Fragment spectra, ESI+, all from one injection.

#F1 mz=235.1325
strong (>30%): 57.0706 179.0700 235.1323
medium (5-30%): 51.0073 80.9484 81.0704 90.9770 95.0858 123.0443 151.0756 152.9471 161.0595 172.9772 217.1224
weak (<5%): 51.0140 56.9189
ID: Composition C14H19O3+; not identified further. Elutes at 278 s.
Fragment ions: 235.1323 C14H19O3+ (precursor) | 217.1224 C14H17O2+ loss of H2O | 179.0700 C10H11O3+ loss of C4H8 | 161.0595 C10H9O2+ loss of C4H10O | 151.0756 C9H11O2+ loss of C5H8O | 123.0443 C7H7O2+ | 95.0858 C7H11+ | 81.0704 C6H9+ | 57.0706 C4H9+ | 51.0073 H3O3+

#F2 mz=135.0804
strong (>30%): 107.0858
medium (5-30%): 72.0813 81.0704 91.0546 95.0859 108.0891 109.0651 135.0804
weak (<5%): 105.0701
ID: Composition C9H11O+; not identified further. Likely class: Benzene and substituted derivatives. Elutes at 252 s.
Fragment ions: 135.0804 C9H11O+ (precursor) | 109.0651 C7H9O+ loss of C2H2 | 107.0858 C8H11+ loss of CO | 105.0701 C8H9+ loss of CH2O | 91.0546 C7H7+ loss of C2H4O | 81.0704 C6H9+ loss of C3H2O

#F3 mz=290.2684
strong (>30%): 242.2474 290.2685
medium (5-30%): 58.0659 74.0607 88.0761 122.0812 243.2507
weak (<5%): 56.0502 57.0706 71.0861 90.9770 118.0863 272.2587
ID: Composition C16H36NO3+; not identified further. Likely class: Organonitrogen compounds. Elutes at 257 s.
Fragment ions: 290.2685 C16H36NO3+ (precursor) | 272.2587 C16H34NO2+ loss of H2O | 242.2474 C15H32NO+ loss of CH4O2 | 122.0812 C4H12NO3+ | 118.0863 C5H12NO2+ | 88.0761 C4H10NO+ | 74.0607 C3H8NO+ | 71.0861 C5H11+ | 58.0659 C3H8N+ | 57.0706 C4H9+ | 56.0502 C3H6N+

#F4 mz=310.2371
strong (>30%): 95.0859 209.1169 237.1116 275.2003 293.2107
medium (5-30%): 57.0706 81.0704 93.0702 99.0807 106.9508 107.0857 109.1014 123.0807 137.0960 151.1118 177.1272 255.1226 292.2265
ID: Composition C18H32NO3+; not identified further. Elutes at 271 s.
Fragment ions: 293.2107 C18H29O3+ loss of NH3 | 292.2265 C18H30NO2+ loss of H2O | 275.2003 C18H27O2+ loss of H2O + NH3 | 209.1169 C12H17O3+ | 177.1272 C12H17O+ | 151.1118 C10H15O+ | 137.0960 C9H13O+ | 123.0807 C8H11O+ | 109.1014 C8H13+ | 107.0857 C8H11+ | 99.0807 C6H11O+ | 95.0859 C7H11+ | 93.0702 C7H9+ | 81.0704 C6H9+ | 57.0706 C4H9+

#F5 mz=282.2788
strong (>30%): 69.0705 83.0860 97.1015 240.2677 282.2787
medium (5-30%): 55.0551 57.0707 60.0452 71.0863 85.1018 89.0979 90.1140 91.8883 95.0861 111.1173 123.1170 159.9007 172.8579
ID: Composition C18H36NO+; not identified further. Elutes at 288 s.
Candidates, with the chance of each: N-[(E)-hexadec-2-enyl]acetamide, CCCCCCCCCCCCCC=CCNC(C)=O as [M+H]+ 0.26 | N-[(2S,3R)-3-hydroxyhexadecan-2-yl]acetamide, CCCCCCCCCCCCCC(O)C(C)NC(C)=O as [M+H-H2O]+ 0.08 | something else 0.66
Fragment ions: 282.2787 C18H36NO+ (precursor) | 123.1170 C9H15+ | 111.1173 C8H15+ | 97.1015 C7H13+ | 95.0861 C7H11+ | 85.1018 C6H13+ | 83.0860 C6H11+ | 71.0863 C5H11+ | 69.0705 C5H9+ | 60.0452 C2H6NO+ | 57.0707 C4H9+ | 55.0551 C4H7+

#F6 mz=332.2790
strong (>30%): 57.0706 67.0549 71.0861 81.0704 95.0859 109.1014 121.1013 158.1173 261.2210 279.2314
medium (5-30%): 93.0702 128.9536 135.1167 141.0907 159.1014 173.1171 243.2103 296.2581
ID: Composition C18H38NO4+; not identified further. Elutes at 249 s.
Fragment ions: 296.2581 C18H34NO2+ loss of 2 H2O | 279.2314 C18H31O2+ loss of 2 H2O + NH3 | 261.2210 C18H29O+ loss of H9NO3 | 243.2103 C18H27+ loss of H11NO4 | 173.1171 C9H17O3+ | 159.1014 C8H15O3+ | 158.1173 C8H16NO2+ | 141.0907 C8H13O2+ | 135.1167 C10H15+ | 121.1013 C9H13+ | 109.1014 C8H13+ | 95.0859 C7H11+ | 93.0702 C7H9+ | 81.0704 C6H9+ | 71.0861 C5H11+ | 67.0549 C5H7+ | 57.0706 C4H9+

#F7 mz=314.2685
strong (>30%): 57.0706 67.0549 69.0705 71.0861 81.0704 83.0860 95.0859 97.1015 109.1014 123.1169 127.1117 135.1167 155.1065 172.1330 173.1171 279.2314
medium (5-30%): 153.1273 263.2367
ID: Composition C18H36NO3+; not identified further. Elutes at 278 s.
Fragment ions: 279.2314 C18H31O2+ loss of H2O + NH3 | 173.1171 C9H17O3+ | 172.1330 C9H18NO2+ | 155.1065 C9H15O2+ | 153.1273 C10H17O+ | 135.1167 C10H15+ | 127.1117 C8H15O+ | 123.1169 C9H15+ | 109.1014 C8H13+ | 97.1015 C7H13+ | 95.0859 C7H11+ | 83.0860 C6H11+ | 81.0704 C6H9+ | 71.0861 C5H11+ | 69.0705 C5H9+ | 67.0549 C5H7+ | 57.0706 C4H9+

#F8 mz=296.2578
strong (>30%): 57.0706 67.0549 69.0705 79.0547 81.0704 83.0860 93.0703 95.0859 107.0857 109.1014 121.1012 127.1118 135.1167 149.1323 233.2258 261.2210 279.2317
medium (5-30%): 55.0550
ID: Composition C18H34NO2+; not identified further. Elutes at 249 s.
Fragment ions: 279.2317 C18H31O2+ loss of NH3 | 261.2210 C18H29O+ loss of H2O + NH3 | 233.2258 C17H29+ loss of CH5NO2 | 149.1323 C11H17+ | 135.1167 C10H15+ | 127.1118 C8H15O+ | 121.1012 C9H13+ | 109.1014 C8H13+ | 107.0857 C8H11+ | 95.0859 C7H11+ | 93.0703 C7H9+ | 83.0860 C6H11+ | 81.0704 C6H9+ | 79.0547 C6H7+ | 69.0705 C5H9+ | 67.0549 C5H7+ | 57.0706 C4H9+ | 55.0550 C4H7+

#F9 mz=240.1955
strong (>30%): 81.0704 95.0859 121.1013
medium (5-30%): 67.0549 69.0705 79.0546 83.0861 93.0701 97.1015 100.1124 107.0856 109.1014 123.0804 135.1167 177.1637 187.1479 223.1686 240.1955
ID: Composition C14H26NO2+; not identified further. Elutes at 254 s.
Fragment ions: 240.1955 C14H26NO2+ (precursor) | 223.1686 C14H23O2+ loss of NH3 | 187.1479 C14H19+ loss of 2 H2O + NH3 | 177.1637 C13H21+ loss of CH5NO2 | 135.1167 C10H15+ | 123.0804 C8H11O+ | 121.1013 C9H13+ | 109.1014 C8H13+ | 107.0856 C8H11+ | 97.1015 C7H13+ | 95.0859 C7H11+ | 93.0701 C7H9+ | 83.0861 C6H11+ | 81.0704 C6H9+ | 79.0546 C6H7+ | 69.0705 C5H9+ | 67.0549 C5H7+

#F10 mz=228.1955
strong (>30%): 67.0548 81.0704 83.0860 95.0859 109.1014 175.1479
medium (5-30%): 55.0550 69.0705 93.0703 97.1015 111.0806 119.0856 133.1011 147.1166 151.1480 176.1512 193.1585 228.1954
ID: Composition C13H26NO2+; not identified further. Likely class: Fatty Acyls. Elutes at 250 s.
Fragment ions: 228.1954 C13H26NO2+ (precursor) | 193.1585 C13H21O+ loss of H2O + NH3 | 175.1479 C13H19+ loss of 2 H2O + NH3 | 151.1480 C11H19+ loss of C2H7NO2 | 147.1166 C11H15+ loss of C2H11NO2 | 133.1011 C10H13+ loss of C3H13NO2 | 119.0856 C9H11+ | 111.0806 C7H11O+ | 109.1014 C8H13+ | 97.1015 C7H13+ | 95.0859 C7H11+ | 93.0703 C7H9+ | 83.0860 C6H11+ | 81.0704 C6H9+ | 69.0705 C5H9+ | 67.0548 C5H7+ | 55.0550 C4H7+

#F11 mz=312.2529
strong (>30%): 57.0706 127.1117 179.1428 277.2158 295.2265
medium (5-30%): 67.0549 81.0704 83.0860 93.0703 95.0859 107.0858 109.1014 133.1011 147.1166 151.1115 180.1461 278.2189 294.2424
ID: Composition C18H34NO3+; not identified further. Elutes at 267 s.
Fragment ions: 295.2265 C18H31O3+ loss of NH3 | 294.2424 C18H32NO2+ loss of H2O | 277.2158 C18H29O2+ loss of H2O + NH3 | 179.1428 C12H19O+ | 151.1115 C10H15O+ | 147.1166 C11H15+ | 133.1011 C10H13+ | 127.1117 C8H15O+ | 109.1014 C8H13+ | 107.0858 C8H11+ | 95.0859 C7H11+ | 93.0703 C7H9+ | 83.0860 C6H11+ | 81.0704 C6H9+ | 67.0549 C5H7+ | 57.0706 C4H9+

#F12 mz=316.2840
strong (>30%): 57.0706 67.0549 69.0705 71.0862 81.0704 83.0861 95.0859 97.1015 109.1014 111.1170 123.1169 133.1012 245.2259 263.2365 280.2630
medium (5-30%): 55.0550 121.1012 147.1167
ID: Composition C18H38NO3+; not identified further. Elutes at 276 s.
Fragment ions: 280.2630 C18H34NO+ loss of 2 H2O | 263.2365 C18H31O+ loss of 2 H2O + NH3 | 245.2259 C18H29+ loss of H9NO3 | 147.1167 C11H15+ | 133.1012 C10H13+ | 123.1169 C9H15+ | 121.1012 C9H13+ | 111.1170 C8H15+ | 109.1014 C8H13+ | 97.1015 C7H13+ | 95.0859 C7H11+ | 83.0861 C6H11+ | 81.0704 C6H9+ | 71.0862 C5H11+ | 69.0705 C5H9+ | 67.0549 C5H7+ | 57.0706 C4H9+ | 55.0550 C4H7+

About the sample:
Mass spectrometer: Q Exactive
Study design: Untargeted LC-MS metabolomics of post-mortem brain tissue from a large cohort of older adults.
Sample metadata: run type: blank
Project: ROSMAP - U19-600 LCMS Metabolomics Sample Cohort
Keywords: brain
MassIVE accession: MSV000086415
